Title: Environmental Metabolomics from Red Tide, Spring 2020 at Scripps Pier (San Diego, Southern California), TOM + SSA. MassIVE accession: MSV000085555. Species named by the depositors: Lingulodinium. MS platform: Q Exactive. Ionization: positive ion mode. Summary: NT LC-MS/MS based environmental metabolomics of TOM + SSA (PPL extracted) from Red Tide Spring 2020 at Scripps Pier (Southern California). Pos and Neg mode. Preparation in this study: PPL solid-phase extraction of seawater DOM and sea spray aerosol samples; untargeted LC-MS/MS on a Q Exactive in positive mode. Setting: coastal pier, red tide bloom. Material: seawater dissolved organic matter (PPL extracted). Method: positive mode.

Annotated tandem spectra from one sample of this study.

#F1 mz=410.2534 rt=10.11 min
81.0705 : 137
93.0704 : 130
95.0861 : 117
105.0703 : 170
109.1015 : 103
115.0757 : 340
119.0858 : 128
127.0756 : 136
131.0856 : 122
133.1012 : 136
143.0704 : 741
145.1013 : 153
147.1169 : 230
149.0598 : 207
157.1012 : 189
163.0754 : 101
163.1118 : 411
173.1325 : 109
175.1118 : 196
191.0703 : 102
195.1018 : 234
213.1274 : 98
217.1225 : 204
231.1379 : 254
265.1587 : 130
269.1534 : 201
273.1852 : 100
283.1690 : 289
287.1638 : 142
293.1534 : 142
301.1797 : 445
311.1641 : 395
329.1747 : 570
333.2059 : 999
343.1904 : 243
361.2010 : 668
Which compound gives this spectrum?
Ion C22H36NO6+, likely [M+NH4]+ of C22H32O6; structure open. (p = 0.98).
Peak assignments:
  81.0705: C6H9+
  93.0704: C7H9+
  95.0861: C7H11+
  105.0703: C8H9+
  109.1015: C8H13+
  115.0757: C6H11O2+
  119.0858: C9H11+
  127.0756: C7H11O2+
  131.0856: C10H11+
  133.1012: C10H13+
  143.0704: C7H11O3+
  145.1013: C11H13+
  147.1169: C11H15+
  149.0598: C9H9O2+
  157.1012: C12H13+
  163.0754: C10H11O2+
  163.1118: C11H15O+
  173.1325: C13H17+
  175.1118: C12H15O+
  191.0703: C11H11O3+
  195.1018: C11H15O3+
  213.1274: C15H17O+
  217.1225: C14H17O2+
  231.1379: C15H19O2+
  265.1587: C19H21O+
  273.1852: C18H25O2+
  283.1690: C19H23O2+
  293.1534: C20H21O2+
  301.1797: C19H25O3+
  311.1641: C20H23O3+ (C2H13NO3 lost)
  329.1747: C20H25O4+ (C2H11NO2 lost)
  333.2059: C20H29O4+ (C2H7NO2 lost)
  343.1904: C21H27O4+ (CH9NO2 lost)
  361.2010: C21H29O5+ (CH7NO lost)

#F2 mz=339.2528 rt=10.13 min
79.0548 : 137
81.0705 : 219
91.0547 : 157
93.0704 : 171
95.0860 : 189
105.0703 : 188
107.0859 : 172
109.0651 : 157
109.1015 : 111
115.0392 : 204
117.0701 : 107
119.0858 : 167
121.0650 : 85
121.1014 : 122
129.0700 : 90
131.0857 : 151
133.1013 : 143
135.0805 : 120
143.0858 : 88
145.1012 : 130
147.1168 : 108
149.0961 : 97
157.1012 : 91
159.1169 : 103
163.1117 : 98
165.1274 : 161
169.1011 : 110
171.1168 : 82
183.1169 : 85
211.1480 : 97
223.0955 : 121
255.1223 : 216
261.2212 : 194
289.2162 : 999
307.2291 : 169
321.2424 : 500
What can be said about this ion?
The ion is C20H35O4+. (p = 1.00).
Peak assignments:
  79.0548: C6H7+
  81.0705: C6H9+
  91.0547: C7H7+
  93.0704: C7H9+
  95.0860: C7H11+
  105.0703: C8H9+
  107.0859: C8H11+
  109.0651: C7H9O+
  109.1015: C8H13+
  115.0392: C5H7O3+
  117.0701: C9H9+
  119.0858: C9H11+
  121.0650: C8H9O+
  121.1014: C9H13+
  129.0700: C10H9+
  131.0857: C10H11+
  133.1013: C10H13+
  135.0805: C9H11O+
  143.0858: C11H11+
  145.1012: C11H13+
  147.1168: C11H15+
  149.0961: C10H13O+
  157.1012: C12H13+
  159.1169: C12H15+
  163.1117: C11H15O+
  165.1274: C11H17O+
  169.1011: C13H13+
  171.1168: C13H15+
  183.1169: C14H15+
  261.2212: C18H29O+ (C2H6O3 lost)
  289.2162: C19H29O2+ (CH6O2 lost)
  321.2424: C20H33O3+ (H2O lost)

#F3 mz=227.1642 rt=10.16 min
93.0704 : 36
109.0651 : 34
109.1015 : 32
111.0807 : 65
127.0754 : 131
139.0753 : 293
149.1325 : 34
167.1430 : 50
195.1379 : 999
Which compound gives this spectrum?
Ion C13H23O3+, likely [M+H]+ of C13H22O3; structure open. (p = 0.97).
Chance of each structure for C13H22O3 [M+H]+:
  Methyl dihydrojasmonate, CCCCCC1C(=O)CCC1CC(=O)OC: 0.40
  methyl 2-hexyl-3-oxocyclopentane-1-carboxylate, CCCCCCC1C(=O)CCC1C(=O)OC: 0.05
  something else: 0.55
Peak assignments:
  111.0807: C7H11O+
  127.0754: C7H11O2+
  139.0753: C8H11O2+ (C5H12O lost)
  167.1430: C11H19O+ (C2H4O2 lost)
  195.1379: C12H19O2+ (CH4O lost)

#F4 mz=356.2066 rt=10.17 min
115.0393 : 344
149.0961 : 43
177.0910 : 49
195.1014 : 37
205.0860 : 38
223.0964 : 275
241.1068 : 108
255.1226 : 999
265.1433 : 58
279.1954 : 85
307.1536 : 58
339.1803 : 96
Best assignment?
Ion C18H30NO6+, likely [M+NH4]+ of C18H26O6; structure open. (p = 0.94).
Peak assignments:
  115.0393: C5H7O3+
  149.0961: C10H13O+
  177.0910: C11H13O2+
  223.0964: C12H15O4+
  241.1068: C12H17O5+
  255.1226: C13H19O5+
  265.1433: C15H21O4+ (C3H9NO2 lost)
  279.1954: C17H27O3+ (CH3NO3 lost)
  307.1536: C17H23O5+ (CH7NO lost)
  339.1803: C18H27O6+ (NH3 lost)

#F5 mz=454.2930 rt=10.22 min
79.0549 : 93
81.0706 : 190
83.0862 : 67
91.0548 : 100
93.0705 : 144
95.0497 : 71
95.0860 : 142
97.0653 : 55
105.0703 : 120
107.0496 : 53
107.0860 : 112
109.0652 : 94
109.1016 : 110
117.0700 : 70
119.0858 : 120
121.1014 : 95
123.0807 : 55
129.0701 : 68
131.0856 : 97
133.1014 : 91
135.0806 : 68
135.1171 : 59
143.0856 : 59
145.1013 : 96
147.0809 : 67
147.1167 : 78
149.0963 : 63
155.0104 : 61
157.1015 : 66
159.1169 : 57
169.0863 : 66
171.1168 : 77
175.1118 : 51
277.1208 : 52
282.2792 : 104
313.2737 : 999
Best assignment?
lysophosphatidylethanolamine; LPE 16:0; C21H44NO7P; [M+H]+.
Peak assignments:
  79.0549: C6H7+
  81.0706: C6H9+
  83.0862: C6H11+
  91.0548: C7H7+
  93.0705: C7H9+
  95.0497: C6H7O+
  95.0860: C7H11+
  97.0653: C6H9O+
  105.0703: C8H9+
  107.0496: C7H7O+
  107.0860: C8H11+
  109.0652: C7H9O+
  109.1016: C8H13+
  117.0700: C9H9+
  119.0858: C9H11+
  121.1014: C9H13+
  123.0807: C8H11O+
  129.0701: C10H9+
  131.0856: C10H11+
  133.1014: C10H13+
  135.0806: C9H11O+
  135.1171: C10H15+
  143.0856: C11H11+
  145.1013: C11H13+
  147.0809: C10H11O+
  147.1167: C11H15+
  149.0963: C10H13O+
  155.0104: C3H8O5P+
  157.1015: C12H13+
  159.1169: C12H15+
  169.0863: C9H13O3+
  171.1168: C13H15+
  175.1118: C12H15O+
  282.2792: C18H36NO+
  313.2737: C19H37O3+

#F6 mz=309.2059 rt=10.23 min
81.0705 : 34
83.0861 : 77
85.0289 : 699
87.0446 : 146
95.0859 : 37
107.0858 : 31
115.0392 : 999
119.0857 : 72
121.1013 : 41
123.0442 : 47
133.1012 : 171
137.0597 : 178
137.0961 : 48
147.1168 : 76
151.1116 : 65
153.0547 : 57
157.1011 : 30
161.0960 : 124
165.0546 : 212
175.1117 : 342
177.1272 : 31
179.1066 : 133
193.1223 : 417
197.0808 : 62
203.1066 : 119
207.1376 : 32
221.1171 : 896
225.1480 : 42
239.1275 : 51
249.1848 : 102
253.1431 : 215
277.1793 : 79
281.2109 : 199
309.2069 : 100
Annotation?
Ion C18H29O4+, likely [M+H]+ of C18H28O4; structure open. (p = 0.87).
Peak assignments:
  83.0861: C6H11+
  85.0289: C4H5O2+
  87.0446: C4H7O2+
  115.0392: C5H7O3+
  119.0857: C9H11+
  121.1013: C9H13+
  123.0442: C7H7O2+
  133.1012: C10H13+
  137.0597: C8H9O2+
  137.0961: C9H13O+
  147.1168: C11H15+
  151.1116: C10H15O+
  153.0547: C8H9O3+
  161.0960: C11H13O+
  165.0546: C9H9O3+
  175.1117: C12H15O+
  179.1066: C11H15O2+
  193.1223: C12H17O2+
  197.0808: C10H13O4+
  221.1171: C13H17O3+ (C5H12O lost)
  225.1480: C13H21O3+ (C5H8O lost)
  239.1275: C13H19O4+ (C5H10 lost)
  249.1848: C16H25O2+ (C2H4O2 lost)
  253.1431: C14H21O4+ (C4H8 lost)
  277.1793: C17H25O3+ (CH4O lost)
  281.2109: C17H29O3+ (CO lost)
  309.2069: C18H29O4+ precursor

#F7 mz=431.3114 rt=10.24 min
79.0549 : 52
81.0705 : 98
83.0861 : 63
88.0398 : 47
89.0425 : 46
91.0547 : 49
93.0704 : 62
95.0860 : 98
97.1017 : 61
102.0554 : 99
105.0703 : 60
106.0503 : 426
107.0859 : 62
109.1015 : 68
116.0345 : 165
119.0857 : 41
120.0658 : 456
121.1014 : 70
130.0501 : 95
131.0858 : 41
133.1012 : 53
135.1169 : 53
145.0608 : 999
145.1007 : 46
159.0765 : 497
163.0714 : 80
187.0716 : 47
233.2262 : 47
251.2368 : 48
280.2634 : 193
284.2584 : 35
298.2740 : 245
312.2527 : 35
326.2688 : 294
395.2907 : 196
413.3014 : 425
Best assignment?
Ion C22H43N2O6+, likely [M+H]+ of C22H42N2O6; structure open. (p = 0.97).
Peak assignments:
  79.0549: C6H7+
  81.0705: C6H9+
  83.0861: C6H11+
  88.0398: C3H6NO2+
  91.0547: C7H7+
  93.0704: C7H9+
  95.0860: C7H11+
  97.1017: C7H13+
  102.0554: C4H8NO2+
  105.0703: C8H9+
  106.0503: C3H8NO3+
  107.0859: C8H11+
  109.1015: C8H13+
  116.0345: C4H6NO3+
  119.0857: C9H11+
  121.1014: C9H13+
  130.0501: C5H8NO3+
  131.0858: C10H11+
  133.1012: C10H13+
  135.1169: C10H15+
  145.0608: C5H9N2O3+
  145.1007: C11H13+
  159.0765: C6H11N2O3+
  163.0714: C5H11N2O4+
  187.0716: C7H11N2O4+
  233.2262: C17H29+
  251.2368: C17H31O+
  280.2634: C18H34NO+
  298.2740: C18H36NO2+
  326.2688: C19H36NO3+
  395.2907: C22H39N2O4+ (2 H2O lost)
  413.3014: C22H41N2O5+ (H2O lost)

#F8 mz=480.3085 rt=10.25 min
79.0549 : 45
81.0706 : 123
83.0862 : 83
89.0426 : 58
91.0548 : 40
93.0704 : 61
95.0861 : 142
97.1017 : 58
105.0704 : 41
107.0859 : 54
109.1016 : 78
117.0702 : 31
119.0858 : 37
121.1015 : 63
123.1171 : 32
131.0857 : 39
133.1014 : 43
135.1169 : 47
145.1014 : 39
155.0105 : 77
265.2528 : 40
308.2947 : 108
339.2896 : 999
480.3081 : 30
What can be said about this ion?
lysophosphatidylethanolamine; LPE 18:1; C23H46NO7P; [M+H]+.
Peak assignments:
  79.0549: C6H7+
  81.0706: C6H9+
  83.0862: C6H11+
  93.0704: C7H9+
  95.0861: C7H11+
  97.1017: C7H13+
  105.0704: C8H9+
  107.0859: C8H11+
  109.1016: C8H13+
  121.1015: C9H13+
  133.1014: C10H13+
  135.1169: C10H15+
  155.0105: C3H8O5P+
  308.2947: C20H38NO+
  339.2896: C21H39O3+
  480.3081: C23H47NO7P+ precursor

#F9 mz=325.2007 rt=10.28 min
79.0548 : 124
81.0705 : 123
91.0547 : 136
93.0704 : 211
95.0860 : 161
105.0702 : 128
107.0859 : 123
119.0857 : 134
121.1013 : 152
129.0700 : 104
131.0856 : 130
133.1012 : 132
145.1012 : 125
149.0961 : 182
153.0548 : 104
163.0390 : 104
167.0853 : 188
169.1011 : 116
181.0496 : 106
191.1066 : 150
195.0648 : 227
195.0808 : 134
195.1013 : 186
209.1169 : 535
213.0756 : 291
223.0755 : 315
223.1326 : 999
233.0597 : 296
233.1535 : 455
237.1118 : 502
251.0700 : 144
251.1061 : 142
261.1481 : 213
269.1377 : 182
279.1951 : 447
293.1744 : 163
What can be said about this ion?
The ion is C18H29O5+. (p = 0.95).
Peak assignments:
  79.0548: C6H7+
  81.0705: C6H9+
  91.0547: C7H7+
  93.0704: C7H9+
  95.0860: C7H11+
  105.0702: C8H9+
  107.0859: C8H11+
  119.0857: C9H11+
  121.1013: C9H13+
  129.0700: C10H9+
  131.0856: C10H11+
  133.1012: C10H13+
  145.1012: C11H13+
  149.0961: C10H13O+
  153.0548: C8H9O3+
  163.0390: C9H7O3+
  167.0853: C13H11+
  169.1011: C13H13+
  181.0496: C9H9O4+
  191.1066: C12H15O2+
  195.0648: C10H11O4+
  195.1013: C11H15O3+
  209.1169: C12H17O3+
  213.0756: C10H13O5+
  223.1326: C13H19O3+
  233.1535: C15H21O2+ (C3H8O3 lost)
  237.1118: C13H17O4+ (C5H12O lost)
  261.1481: C16H21O3+ (C2H8O2 lost)
  269.1377: C14H21O5+ (C4H8 lost)
  279.1951: C17H27O3+ (CH2O2 lost)
  293.1744: C17H25O4+ (CH4O lost)

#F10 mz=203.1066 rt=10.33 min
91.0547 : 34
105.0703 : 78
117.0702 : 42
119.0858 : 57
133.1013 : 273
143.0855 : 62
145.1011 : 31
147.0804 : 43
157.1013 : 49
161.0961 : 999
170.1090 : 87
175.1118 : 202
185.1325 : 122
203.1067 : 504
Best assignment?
The ion is C13H15O2+. (p = 1.00).
Peak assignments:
  105.0703: C8H9+ (C5H6O2 lost)
  117.0702: C9H9+ (C4H6O2 lost)
  119.0858: C9H11+ (C4H4O2 lost)
  133.1013: C10H13+ (C3H2O2 lost)
  143.0855: C11H11+ (C2H4O2 lost)
  147.0804: C10H11O+ (C3H4O lost)
  157.1013: C12H13+ (CH2O2 lost)
  161.0961: C11H13O+ (C2H2O lost)
  175.1118: C12H15O+ (CO lost)
  203.1067: C13H15O2+ precursor

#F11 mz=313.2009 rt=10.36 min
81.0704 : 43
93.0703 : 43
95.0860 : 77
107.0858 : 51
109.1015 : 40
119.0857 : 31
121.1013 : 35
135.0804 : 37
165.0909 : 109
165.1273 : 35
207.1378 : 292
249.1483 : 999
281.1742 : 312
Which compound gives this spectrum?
The ion is C17H29O5+. (p = 0.91).
Peak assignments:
  81.0704: C6H9+
  93.0703: C7H9+
  95.0860: C7H11+
  107.0858: C8H11+
  109.1015: C8H13+
  165.0909: C10H13O2+
  207.1378: C13H19O2+
  249.1483: C15H21O3+ (C2H8O2 lost)
  281.1742: C16H25O4+ (CH4O lost)

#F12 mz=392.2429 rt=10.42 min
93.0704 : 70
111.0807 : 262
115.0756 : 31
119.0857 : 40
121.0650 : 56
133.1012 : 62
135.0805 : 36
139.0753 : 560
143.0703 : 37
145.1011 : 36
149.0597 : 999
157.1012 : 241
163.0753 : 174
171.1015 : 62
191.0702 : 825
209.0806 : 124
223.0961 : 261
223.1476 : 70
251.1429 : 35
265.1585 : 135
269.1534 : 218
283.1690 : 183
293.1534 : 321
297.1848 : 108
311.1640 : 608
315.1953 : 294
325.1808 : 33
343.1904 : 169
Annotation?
Ion C22H34NO5+, likely [M+NH4]+ of C22H30O5; structure open. (p = 0.95).
Chance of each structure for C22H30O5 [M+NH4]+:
  COC(=O)C(C(=O)OC)C(C)=CC=CC(=O)C=CC1C(C)=CCCC1(C)C: 0.09
  COC1=CC(C)C2CC3OC(=O)CC4C(C)=C(OC)CC(C2(C)C1=O)C34C: 0.04
  something else: 0.87
Peak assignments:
  93.0704: C7H9+
  111.0807: C7H11O+
  119.0857: C9H11+
  121.0650: C8H9O+
  133.1012: C10H13+
  139.0753: C8H11O2+
  149.0597: C9H9O2+
  157.1012: C12H13+
  163.0753: C10H11O2+
  171.1015: C9H15O3+
  191.0702: C11H11O3+
  209.0806: C11H13O4+
  223.0961: C12H15O4+
  265.1585: C19H21O+
  283.1690: C19H23O2+
  293.1534: C20H21O2+ (C2H13NO3 lost)
  297.1848: C20H25O2+ (C2H9NO3 lost)
  311.1640: C20H23O3+ (C2H11NO2 lost)
  315.1953: C20H27O3+ (C2H7NO2 lost)
  343.1904: C21H27O4+ (CH7NO lost)

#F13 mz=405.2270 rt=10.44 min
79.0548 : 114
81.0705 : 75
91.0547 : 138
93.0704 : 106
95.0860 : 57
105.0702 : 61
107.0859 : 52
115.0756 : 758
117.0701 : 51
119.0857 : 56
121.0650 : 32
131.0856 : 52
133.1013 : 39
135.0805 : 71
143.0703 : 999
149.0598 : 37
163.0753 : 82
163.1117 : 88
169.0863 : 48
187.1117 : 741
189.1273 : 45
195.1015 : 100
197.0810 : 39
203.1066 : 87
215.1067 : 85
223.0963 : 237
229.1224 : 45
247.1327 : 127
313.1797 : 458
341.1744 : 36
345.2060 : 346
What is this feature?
The ion is C23H33O6+. (p = 1.00).
Peak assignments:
  79.0548: C6H7+
  81.0705: C6H9+
  91.0547: C7H7+
  93.0704: C7H9+
  95.0860: C7H11+
  105.0702: C8H9+
  107.0859: C8H11+
  115.0756: C6H11O2+
  117.0701: C9H9+
  119.0857: C9H11+
  131.0856: C10H11+
  135.0805: C9H11O+
  143.0703: C7H11O3+
  163.0753: C10H11O2+
  163.1117: C11H15O+
  169.0863: C9H13O3+
  187.1117: C13H15O+
  189.1273: C13H17O+
  195.1015: C11H15O3+
  203.1066: C13H15O2+
  215.1067: C14H15O2+
  223.0963: C12H15O4+
  229.1224: C15H17O2+
  247.1327: C15H19O3+
  313.1797: C20H25O3+ (C3H8O3 lost)
  345.2060: C21H29O4+ (C2H4O2 lost)

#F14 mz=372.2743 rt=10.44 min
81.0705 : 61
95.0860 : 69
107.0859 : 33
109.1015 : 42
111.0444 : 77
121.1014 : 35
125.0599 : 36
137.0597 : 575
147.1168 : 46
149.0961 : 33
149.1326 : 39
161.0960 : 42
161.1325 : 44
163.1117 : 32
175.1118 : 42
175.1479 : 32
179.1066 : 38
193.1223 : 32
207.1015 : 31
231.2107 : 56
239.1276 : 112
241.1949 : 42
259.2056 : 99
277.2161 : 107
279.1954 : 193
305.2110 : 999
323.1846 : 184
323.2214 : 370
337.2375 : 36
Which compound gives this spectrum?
Ion C20H38NO5+, likely [M+NH4]+ of C20H34O5; structure open. (p = 0.98).
Chance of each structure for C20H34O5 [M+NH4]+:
  COC(=O)CCCCCCCCCCCCC1(O)OC(=O)C(C)=C1C: 0.08
  COC1(CCCCCCCCCCCCC(=O)O)OC(=O)C(C)=C1C (in silico): 0.07
  something else: 0.85
Peak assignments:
  81.0705: C6H9+
  95.0860: C7H11+
  109.1015: C8H13+
  111.0444: C6H7O2+
  137.0597: C8H9O2+
  147.1168: C11H15+
  161.0960: C11H13O+
  161.1325: C12H17+
  175.1118: C12H15O+
  231.2107: C17H27+
  241.1949: C18H25+
  259.2056: C18H27O+
  277.2161: C18H29O2+ (C2H9NO3 lost)
  279.1954: C17H27O3+ (C3H11NO2 lost)
  305.2110: C19H29O3+ (CH9NO2 lost)
  323.2214: C19H31O4+ (CH7NO lost)

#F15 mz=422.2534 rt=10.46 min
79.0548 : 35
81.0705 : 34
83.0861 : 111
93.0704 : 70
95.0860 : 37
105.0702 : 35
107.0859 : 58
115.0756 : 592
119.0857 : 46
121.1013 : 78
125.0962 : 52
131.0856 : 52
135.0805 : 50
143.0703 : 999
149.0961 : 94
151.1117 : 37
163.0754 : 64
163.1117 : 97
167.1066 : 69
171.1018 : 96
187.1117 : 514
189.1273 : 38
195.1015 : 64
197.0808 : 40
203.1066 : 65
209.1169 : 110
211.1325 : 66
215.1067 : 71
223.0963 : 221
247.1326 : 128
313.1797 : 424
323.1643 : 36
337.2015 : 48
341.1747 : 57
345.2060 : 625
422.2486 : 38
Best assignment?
The ion is C23H36NO6+. (p = 0.99).
Peak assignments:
  83.0861: C6H11+
  93.0704: C7H9+
  107.0859: C8H11+
  115.0756: C6H11O2+
  119.0857: C9H11+
  121.1013: C9H13+
  125.0962: C8H13O+
  131.0856: C10H11+
  135.0805: C9H11O+
  143.0703: C7H11O3+
  149.0961: C10H13O+
  163.0754: C10H11O2+
  163.1117: C11H15O+
  167.1066: C10H15O2+
  171.1018: C9H15O3+
  187.1117: C13H15O+
  195.1015: C11H15O3+
  203.1066: C13H15O2+
  209.1169: C12H17O3+
  211.1325: C12H19O3+
  215.1067: C14H15O2+
  223.0963: C12H15O4+
  247.1326: C15H19O3+
  313.1797: C20H25O3+
  337.2015: C19H29O5+ (C4H7NO lost)
  341.1747: C21H25O4+ (C2H11NO2 lost)
  345.2060: C21H29O4+ (C2H7NO2 lost)

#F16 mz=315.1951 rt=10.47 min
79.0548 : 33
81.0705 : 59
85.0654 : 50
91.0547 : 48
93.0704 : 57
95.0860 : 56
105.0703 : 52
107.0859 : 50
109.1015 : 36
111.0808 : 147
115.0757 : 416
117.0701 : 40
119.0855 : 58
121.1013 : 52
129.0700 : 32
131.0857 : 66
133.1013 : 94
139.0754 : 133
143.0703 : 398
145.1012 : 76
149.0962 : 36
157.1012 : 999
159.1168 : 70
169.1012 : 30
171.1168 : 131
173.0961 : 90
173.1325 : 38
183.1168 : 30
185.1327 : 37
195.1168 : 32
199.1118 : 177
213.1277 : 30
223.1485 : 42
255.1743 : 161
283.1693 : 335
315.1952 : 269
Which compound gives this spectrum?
The ion is C20H27O3+. (p = 1.00).
Peak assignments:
  81.0705: C6H9+
  85.0654: C5H9O+
  91.0547: C7H7+
  93.0704: C7H9+
  95.0860: C7H11+
  105.0703: C8H9+
  107.0859: C8H11+
  111.0808: C7H11O+
  115.0757: C6H11O2+
  119.0855: C9H11+
  121.1013: C9H13+
  131.0857: C10H11+
  133.1013: C10H13+
  139.0754: C8H11O2+
  143.0703: C7H11O3+
  145.1012: C11H13+
  157.1012: C12H13+
  159.1168: C12H15+
  171.1168: C13H15+
  173.0961: C12H13O+
  199.1118: C14H15O+
  223.1485: C17H19+ (C3H8O3 lost)
  255.1743: C18H23O+ (C2H4O2 lost)
  283.1693: C19H23O2+ (CH4O lost)
  315.1952: C20H27O3+ precursor

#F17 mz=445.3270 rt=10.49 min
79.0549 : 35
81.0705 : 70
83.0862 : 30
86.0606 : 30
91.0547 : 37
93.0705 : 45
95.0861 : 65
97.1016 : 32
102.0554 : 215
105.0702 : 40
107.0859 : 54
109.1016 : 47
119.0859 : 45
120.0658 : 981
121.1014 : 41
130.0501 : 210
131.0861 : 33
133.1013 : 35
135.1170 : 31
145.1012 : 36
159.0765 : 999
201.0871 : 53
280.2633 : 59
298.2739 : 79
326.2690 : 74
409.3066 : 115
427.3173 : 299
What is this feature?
Ion C23H45N2O6+, likely [M+H]+ of C23H44N2O6; structure open. (p = 0.99).
Peak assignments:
  81.0705: C6H9+
  93.0705: C7H9+
  95.0861: C7H11+
  102.0554: C4H8NO2+
  107.0859: C8H11+
  109.1016: C8H13+
  119.0859: C9H11+
  121.1014: C9H13+
  130.0501: C5H8NO3+
  159.0765: C6H11N2O3+
  201.0871: C8H13N2O4+
  280.2633: C18H34NO+
  298.2739: C18H36NO2+
  326.2690: C19H36NO3+
  409.3066: C23H41N2O4+ (2 H2O lost)
  427.3173: C23H43N2O5+ (H2O lost)

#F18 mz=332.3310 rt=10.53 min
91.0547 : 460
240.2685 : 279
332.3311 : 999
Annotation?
Benzyl-dimethyl-tetradecylammonium, CCCCCCCCCCCCCC[N+](C)(C)Cc1ccccc1 or a close isomer (C23H42N, [M]+). (p = 0.98).
Chance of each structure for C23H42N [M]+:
  Benzyl-dimethyl-tetradecylammonium, CCCCCCCCCCCCCC[N+](C)(C)Cc1ccccc1: 0.49
  something else: 0.51
Peak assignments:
  91.0547: C7H7+
  240.2685: C16H34N+ (C7H8 lost)
  332.3311: C23H42N+ precursor
